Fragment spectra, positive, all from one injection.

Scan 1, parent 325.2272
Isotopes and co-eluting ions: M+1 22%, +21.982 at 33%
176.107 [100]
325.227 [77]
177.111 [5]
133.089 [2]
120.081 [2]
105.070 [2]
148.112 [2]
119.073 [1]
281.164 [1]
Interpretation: Composition C21H29N2O+; not identified further. Class: Benzene and substituted derivatives. RT 465 s. CE 40.
Assigned peaks: 176.107: C11H14NO+ | 325.227: C21H29N2O+ precursor

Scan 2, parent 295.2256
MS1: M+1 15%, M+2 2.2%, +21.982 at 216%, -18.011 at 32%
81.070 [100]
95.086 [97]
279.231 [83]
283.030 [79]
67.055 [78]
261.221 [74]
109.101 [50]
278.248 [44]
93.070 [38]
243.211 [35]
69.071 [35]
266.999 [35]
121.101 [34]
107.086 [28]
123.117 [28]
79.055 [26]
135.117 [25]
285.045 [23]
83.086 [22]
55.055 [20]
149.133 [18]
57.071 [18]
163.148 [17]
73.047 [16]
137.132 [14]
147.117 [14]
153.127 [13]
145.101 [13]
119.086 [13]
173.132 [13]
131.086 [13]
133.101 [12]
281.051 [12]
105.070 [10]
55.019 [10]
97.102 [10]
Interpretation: Composition C18H31O3+; not identified further. RT 465 s. CE 40.
Assigned peaks: 55.019: C3H3O+ | 55.055: C4H7+ | 57.071: C4H9+ | 67.055: C5H7+ | 69.071: C5H9+ | 79.055: C6H7+ | 81.070: C6H9+ | 83.086: C6H11+ | 93.070: C7H9+ | 95.086: C7H11+ | 97.102: C7H13+ | 105.070: C8H9+ | 107.086: C8H11+ | 109.101: C8H13+ | 119.086: C9H11+ | 121.101: C9H13+ | 123.117: C9H15+ | 131.086: C10H11+ | 133.101: C10H13+ | 135.117: C10H15+ | 137.132: C10H17+ | 145.101: C11H13+ | 147.117: C11H15+ | 149.133: C11H17+ | 153.127: C10H17O+ | 163.148: C12H19+

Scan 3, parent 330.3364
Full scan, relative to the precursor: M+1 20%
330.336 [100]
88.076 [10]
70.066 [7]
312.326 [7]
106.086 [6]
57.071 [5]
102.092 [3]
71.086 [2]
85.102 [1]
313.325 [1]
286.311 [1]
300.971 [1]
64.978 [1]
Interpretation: Composition C20H44NO2+; not identified further. RT 468 s. CE 40.
Assigned peaks: 57.071: C4H9+ | 71.086: C5H11+ | 85.102: C6H13+ | 286.311: C18H40NO+ loss of C2H4O | 330.336: C20H44NO2+ precursor

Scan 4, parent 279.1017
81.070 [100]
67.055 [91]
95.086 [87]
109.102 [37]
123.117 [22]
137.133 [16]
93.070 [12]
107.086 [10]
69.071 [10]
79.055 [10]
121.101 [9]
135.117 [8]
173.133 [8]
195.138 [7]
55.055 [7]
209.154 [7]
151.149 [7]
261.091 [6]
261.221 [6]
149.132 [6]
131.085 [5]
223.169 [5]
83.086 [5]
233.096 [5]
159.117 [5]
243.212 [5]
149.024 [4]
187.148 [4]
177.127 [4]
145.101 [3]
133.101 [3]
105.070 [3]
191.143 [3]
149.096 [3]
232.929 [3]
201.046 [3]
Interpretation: Ion formula probably C18H15O3+. RT 471 s. CE 40.
Assigned peaks: 55.055: C4H7+ | 67.055: C5H7+ | 79.055: C6H7+ | 81.070: C6H9+ | 93.070: C7H9+ | 131.085: C10H11+ | 149.024: C8H5O3+ | 233.096: C17H13O+ loss of CH2O2 | 261.091: C18H13O2+ loss of H2O

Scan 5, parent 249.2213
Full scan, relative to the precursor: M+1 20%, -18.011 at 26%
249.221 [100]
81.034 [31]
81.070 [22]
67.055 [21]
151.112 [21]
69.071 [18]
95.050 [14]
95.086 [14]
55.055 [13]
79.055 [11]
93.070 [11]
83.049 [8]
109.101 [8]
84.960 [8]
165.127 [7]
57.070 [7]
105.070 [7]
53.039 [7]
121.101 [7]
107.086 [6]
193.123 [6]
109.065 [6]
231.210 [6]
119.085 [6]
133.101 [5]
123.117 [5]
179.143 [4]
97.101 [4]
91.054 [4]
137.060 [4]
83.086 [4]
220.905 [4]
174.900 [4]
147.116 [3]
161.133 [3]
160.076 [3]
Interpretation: Composition C17H29O+; not identified further. RT 473 s. CE 40.
Assigned peaks: 53.039: C4H5+ | 55.055: C4H7+ | 57.070: C4H9+ | 67.055: C5H7+ | 69.071: C5H9+ | 79.055: C6H7+ | 81.034: C5H5O+ | 81.070: C6H9+ | 83.049: C5H7O+ | 83.086: C6H11+ | 91.054: C7H7+ | 93.070: C7H9+ | 95.050: C6H7O+ | 95.086: C7H11+ | 97.101: C7H13+ | 105.070: C8H9+ | 107.086: C8H11+ | 109.065: C7H9O+ | 109.101: C8H13+ | 119.085: C9H11+ | 121.101: C9H13+ | 123.117: C9H15+ | 133.101: C10H13+ | 147.116: C11H15+ | 151.112: C10H15O+ loss of C7H14 | 161.133: C12H17+ loss of C5H12O | 165.127: C11H17O+ loss of C6H12 | 179.143: C12H19O+ loss of C5H10 | 249.221: C17H29O+ precursor

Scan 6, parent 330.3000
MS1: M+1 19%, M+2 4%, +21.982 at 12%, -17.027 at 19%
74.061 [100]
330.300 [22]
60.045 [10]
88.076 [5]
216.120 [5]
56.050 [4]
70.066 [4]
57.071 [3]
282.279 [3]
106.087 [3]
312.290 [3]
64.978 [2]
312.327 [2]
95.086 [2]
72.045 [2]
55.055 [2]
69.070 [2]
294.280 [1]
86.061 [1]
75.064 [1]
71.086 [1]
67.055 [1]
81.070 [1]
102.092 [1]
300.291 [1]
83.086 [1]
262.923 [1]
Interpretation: Composition C19H40NO3+; not identified further. RT 477 s. CE 40.
Assigned peaks: 56.050: C3H6N+ | 60.045: C2H6NO+ | 74.061: C3H8NO+ | 88.076: C4H10NO+ | 330.300: C19H40NO3+ precursor

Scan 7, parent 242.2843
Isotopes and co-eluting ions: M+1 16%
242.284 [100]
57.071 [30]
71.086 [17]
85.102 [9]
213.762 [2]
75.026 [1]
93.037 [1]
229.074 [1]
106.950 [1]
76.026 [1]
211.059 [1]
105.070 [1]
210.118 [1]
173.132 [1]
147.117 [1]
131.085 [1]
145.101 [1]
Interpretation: Composition C16H36N+; not identified further. RT 479 s. CE 40.
Assigned peaks: 57.071: C4H9+ | 71.086: C5H11+ | 85.102: C6H13+ | 242.284: C16H36N+ precursor

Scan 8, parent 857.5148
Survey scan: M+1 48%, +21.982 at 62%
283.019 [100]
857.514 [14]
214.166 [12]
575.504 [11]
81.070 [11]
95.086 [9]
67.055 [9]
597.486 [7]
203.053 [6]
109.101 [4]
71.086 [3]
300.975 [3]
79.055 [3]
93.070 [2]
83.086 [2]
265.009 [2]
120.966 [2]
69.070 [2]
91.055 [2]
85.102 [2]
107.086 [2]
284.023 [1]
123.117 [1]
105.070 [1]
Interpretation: C43H79NaO13P+; most likely C43H79O13P as [M+Na]+. No structure assigned. Class: Glycerophospholipids. RT 479 s. CE 40.
Assigned peaks: 67.055: C5H7+ | 81.070: C6H9+ | 95.086: C7H11+ | 203.053: C6H12NaO6+ | 283.019: C6H13NaO9P+ | 857.514: C43H79NaO13P+ precursor

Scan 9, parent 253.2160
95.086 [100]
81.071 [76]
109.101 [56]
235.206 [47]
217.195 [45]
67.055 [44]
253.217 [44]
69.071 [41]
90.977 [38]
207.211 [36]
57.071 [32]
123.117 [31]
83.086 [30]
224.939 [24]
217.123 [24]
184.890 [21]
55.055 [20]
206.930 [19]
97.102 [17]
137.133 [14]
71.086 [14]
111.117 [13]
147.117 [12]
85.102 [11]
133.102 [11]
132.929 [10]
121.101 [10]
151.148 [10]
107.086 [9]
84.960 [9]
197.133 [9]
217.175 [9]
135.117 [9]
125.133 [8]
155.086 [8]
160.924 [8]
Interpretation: Composition C16H29O2+; not identified further. RT 480 s. CE 40.
Assigned peaks: 55.055: C4H7+ | 57.071: C4H9+ | 67.055: C5H7+ | 69.071: C5H9+ | 71.086: C5H11+ | 81.071: C6H9+ | 83.086: C6H11+ | 85.102: C6H13+ | 95.086: C7H11+ | 97.102: C7H13+ | 107.086: C8H11+ | 109.101: C8H13+ | 111.117: C8H15+ | 121.101: C9H13+ | 123.117: C9H15+ | 125.133: C9H17+ | 133.102: C10H13+ | 135.117: C10H15+ | 137.133: C10H17+ | 151.148: C11H19+ | 207.211: C15H27+ loss of CH2O2 | 235.206: C16H27O+ loss of H2O | 253.217: C16H29O2+ precursor

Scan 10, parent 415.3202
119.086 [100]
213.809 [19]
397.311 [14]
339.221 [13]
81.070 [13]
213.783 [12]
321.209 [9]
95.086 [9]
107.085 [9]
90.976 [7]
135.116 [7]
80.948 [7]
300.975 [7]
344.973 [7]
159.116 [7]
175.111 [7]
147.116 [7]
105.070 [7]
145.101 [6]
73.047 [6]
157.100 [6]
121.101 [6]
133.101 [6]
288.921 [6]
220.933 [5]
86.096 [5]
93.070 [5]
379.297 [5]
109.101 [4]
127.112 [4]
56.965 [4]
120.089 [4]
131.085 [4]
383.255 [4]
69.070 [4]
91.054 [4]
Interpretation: Composition C27H43O3+; not identified further. RT 483 s. CE 40.
Assigned peaks: 81.070: C6H9+ | 93.070: C7H9+ | 95.086: C7H11+ | 105.070: C8H9+ | 107.085: C8H11+ | 109.101: C8H13+ | 119.086: C9H11+ | 121.101: C9H13+ | 127.112: C8H15O+ | 133.101: C10H13+ | 397.311: C27H41O2+ loss of H2O
Candidates, with the chance of each: CCC1C(O)C2C(CC(O)C3(C)C(C(C)CC(C)C(=O)O)CCC23)C2(C)CCC(O)CC12 as [M+H-2H2O]+ (0.20) | 3beta-hydroxycholest-5-en-7-one-26-al, CC(C=O)CCCC(C)C1CCC2C3C(=O)C=C4CC(O)CCC4(C)C3CCC12C as [M+H]+ (0.08) | Calcitetrol, C=C1C(=CC=C2CCCC3(C)C2CCC3C(C)CCC(O)C(C)(C)O)CC(O)CC1O as [M+H-H2O]+ (0.04) | none of these (0.68)

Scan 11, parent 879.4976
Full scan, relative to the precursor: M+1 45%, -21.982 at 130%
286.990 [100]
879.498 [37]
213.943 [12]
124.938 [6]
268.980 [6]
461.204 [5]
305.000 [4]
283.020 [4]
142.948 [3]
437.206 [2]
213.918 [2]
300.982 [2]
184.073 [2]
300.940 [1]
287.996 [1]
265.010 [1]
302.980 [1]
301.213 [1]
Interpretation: No annotation. RT 484 s. CE 40.

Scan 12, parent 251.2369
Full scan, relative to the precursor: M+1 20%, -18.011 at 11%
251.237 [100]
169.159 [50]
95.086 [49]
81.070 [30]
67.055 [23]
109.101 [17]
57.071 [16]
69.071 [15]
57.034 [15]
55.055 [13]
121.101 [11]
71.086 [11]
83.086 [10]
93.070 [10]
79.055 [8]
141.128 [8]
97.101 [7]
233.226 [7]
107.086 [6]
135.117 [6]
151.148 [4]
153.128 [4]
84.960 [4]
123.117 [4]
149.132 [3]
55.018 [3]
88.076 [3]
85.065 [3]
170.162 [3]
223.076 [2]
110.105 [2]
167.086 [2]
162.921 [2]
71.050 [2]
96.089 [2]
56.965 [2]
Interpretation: C17H31O+; most likely C17H30O as [M+H]+. No structure assigned. Class: Organooxygen compounds. RT 490 s. CE 40.
Assigned peaks: 55.018: C3H3O+ | 55.055: C4H7+ | 57.034: C3H5O+ | 57.071: C4H9+ | 67.055: C5H7+ | 69.071: C5H9+ | 71.050: C4H7O+ | 71.086: C5H11+ | 79.055: C6H7+ | 81.070: C6H9+ | 83.086: C6H11+ | 85.065: C5H9O+ | 93.070: C7H9+ | 95.086: C7H11+ | 97.101: C7H13+ | 107.086: C8H11+ | 109.101: C8H13+ | 121.101: C9H13+ | 123.117: C9H15+ | 135.117: C10H15+ | 141.128: C9H17O+ | 149.132: C11H17+ | 151.148: C11H19+ | 153.128: C10H17O+ loss of C7H14 | 169.159: C11H21O+ loss of C6H10 | 233.226: C17H29+ loss of H2O | 251.237: C17H31O+ precursor
Candidates for C17H30O [M+H]+, with the chance of each: CCCCCCCCC(=O)C=CC1CCCCC1 (in silico) (0.11) | none of these (0.89)

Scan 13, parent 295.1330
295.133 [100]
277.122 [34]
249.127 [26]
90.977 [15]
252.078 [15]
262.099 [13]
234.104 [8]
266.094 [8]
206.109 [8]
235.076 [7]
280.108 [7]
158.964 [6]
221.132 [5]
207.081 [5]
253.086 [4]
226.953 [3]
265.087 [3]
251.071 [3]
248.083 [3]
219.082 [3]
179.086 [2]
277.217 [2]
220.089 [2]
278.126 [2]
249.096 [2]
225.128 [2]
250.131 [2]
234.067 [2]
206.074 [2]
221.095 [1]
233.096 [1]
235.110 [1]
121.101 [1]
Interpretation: C19H19O3+; most likely C19H18O3 as [M+H]+. No structure assigned. RT 491 s. CE 40.
Assigned peaks: 179.086: C14H11+ | 206.109: C16H14+• | 207.081: C15H11O+ loss of C4H8O2 | 219.082: C16H11O+ loss of C3H8O2 | 221.132: C17H17+ loss of C2H2O3 | 225.128: C16H17O+ loss of C3H2O2 | 234.104: C17H14O+• | 235.076: C16H11O2+ loss of C3H8O | 249.127: C18H17O+ loss of CH2O2 | 251.071: C16H11O3+ loss of C3H8 | 252.078: C16H12O3+• | 253.086: C16H13O3+ loss of C3H6 | 262.099: C18H14O2+• | 265.087: C17H13O3+ loss of C2H6 | 266.094: C17H14O3+• | 277.122: C19H17O2+ loss of H2O | 295.133: C19H19O3+ precursor
Candidates for C19H18O3 [M+H]+, with the chance of each: Cc1coc2c1C(O)C(=O)c1c-2ccc2c1C=CCC2(C)C (in silico) (0.12) | none of these (0.88)

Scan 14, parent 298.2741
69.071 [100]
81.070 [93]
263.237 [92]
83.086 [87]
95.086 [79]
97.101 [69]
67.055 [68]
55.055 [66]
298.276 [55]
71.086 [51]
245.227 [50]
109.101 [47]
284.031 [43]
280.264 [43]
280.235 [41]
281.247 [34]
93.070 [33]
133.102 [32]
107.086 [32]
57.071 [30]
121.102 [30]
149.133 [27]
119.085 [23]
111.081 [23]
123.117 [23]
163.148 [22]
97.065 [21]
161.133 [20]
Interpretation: Composition C18H36NO2+; not identified further. RT 498 s. CE 40.
Assigned peaks: 55.055: C4H7+ | 57.071: C4H9+ | 67.055: C5H7+ | 69.071: C5H9+ | 71.086: C5H11+ | 81.070: C6H9+ | 83.086: C6H11+ | 93.070: C7H9+ | 95.086: C7H11+ | 97.065: C6H9O+ | 97.101: C7H13+ | 107.086: C8H11+ | 109.101: C8H13+ | 111.081: C7H11O+ | 119.085: C9H11+ | 121.102: C9H13+ | 123.117: C9H15+ | 133.102: C10H13+ | 149.133: C11H17+ | 161.133: C12H17+ | 163.148: C12H19+ | 245.227: C18H29+ loss of 2 H2O + NH3 | 263.237: C18H31O+ loss of H2O + NH3 | 280.264: C18H34NO+ loss of H2O | 298.276: C18H36NO2+ precursor

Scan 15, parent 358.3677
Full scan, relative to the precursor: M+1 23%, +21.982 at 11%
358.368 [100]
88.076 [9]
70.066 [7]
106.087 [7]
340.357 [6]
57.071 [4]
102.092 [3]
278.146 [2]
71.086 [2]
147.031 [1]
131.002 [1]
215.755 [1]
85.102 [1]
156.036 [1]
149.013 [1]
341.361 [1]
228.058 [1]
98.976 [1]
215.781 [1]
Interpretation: Composition C22H48NO2+; not identified further. RT 507 s. CE 40.
Assigned peaks: 57.071: C4H9+ | 71.086: C5H11+ | 85.102: C6H13+ | 340.357: C22H46NO+ loss of H2O | 358.368: C22H48NO2+ precursor

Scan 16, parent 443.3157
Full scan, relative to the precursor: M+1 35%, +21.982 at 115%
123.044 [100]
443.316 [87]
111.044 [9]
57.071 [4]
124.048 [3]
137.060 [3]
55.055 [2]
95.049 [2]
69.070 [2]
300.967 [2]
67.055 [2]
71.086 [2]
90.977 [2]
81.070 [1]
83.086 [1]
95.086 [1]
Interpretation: Composition C28H43O4+; not identified further. Class: Phenols. RT 507 s. CE 40.
Assigned peaks: 111.044: C6H7O2+ | 123.044: C7H7O2+ | 443.316: C28H43O4+ precursor

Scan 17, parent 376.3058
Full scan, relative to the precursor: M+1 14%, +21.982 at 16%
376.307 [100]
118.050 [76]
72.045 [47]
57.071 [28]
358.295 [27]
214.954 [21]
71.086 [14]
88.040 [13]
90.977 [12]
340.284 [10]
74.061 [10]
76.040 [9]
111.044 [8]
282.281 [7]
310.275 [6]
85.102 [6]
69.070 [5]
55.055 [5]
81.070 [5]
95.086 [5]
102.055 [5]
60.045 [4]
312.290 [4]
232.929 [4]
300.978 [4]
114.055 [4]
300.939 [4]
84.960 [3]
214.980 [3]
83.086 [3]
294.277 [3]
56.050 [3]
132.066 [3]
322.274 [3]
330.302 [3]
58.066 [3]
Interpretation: C20H42NO5+; most likely C20H41NO5 as [M+H]+. No structure assigned. RT 511 s. CE 40.
Assigned peaks: 55.055: C4H7+ | 57.071: C4H9+ | 60.045: C2H6NO+ | 69.070: C5H9+ | 71.086: C5H11+ | 72.045: C3H6NO+ | 74.061: C3H8NO+ | 76.040: C2H6NO2+ | 81.070: C6H9+ | 83.086: C6H11+ | 85.102: C6H13+ | 88.040: C3H6NO2+ | 95.086: C7H11+ | 102.055: C4H8NO2+ | 111.044: C6H7O2+ | 114.055: C5H8NO2+ | 118.050: C4H8NO3+ | 282.281: C18H36NO+ loss of C2H6O4 | 310.275: C19H36NO2+ loss of CH6O3 | 312.290: C19H38NO2+ loss of CH2O2 + H2O | 358.295: C20H40NO4+ loss of H2O | 376.307: C20H42NO5+ precursor
Candidates for C20H41NO5 [M+H]+, with the chance of each: CCCCCCCCCCCCCCC(O)C(O)C(CO)NCC(=O)O (in silico) (0.19) | none of these (0.81)

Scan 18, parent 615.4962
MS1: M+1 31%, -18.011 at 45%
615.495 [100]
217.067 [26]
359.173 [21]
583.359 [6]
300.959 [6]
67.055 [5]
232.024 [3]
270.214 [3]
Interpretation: Not annotated. RT 511 s. CE 40.

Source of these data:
Organism: Triticum aestivum
Mass spectrometer: Thermo Q Exactive HF-X Orbitrap
Method: positive polarity, C18
Material: grain
Strain: Zhoumai 22
Extract: 80% methanol
Sample metadata: sample source: wheat grains; cultivar: ZM22
Data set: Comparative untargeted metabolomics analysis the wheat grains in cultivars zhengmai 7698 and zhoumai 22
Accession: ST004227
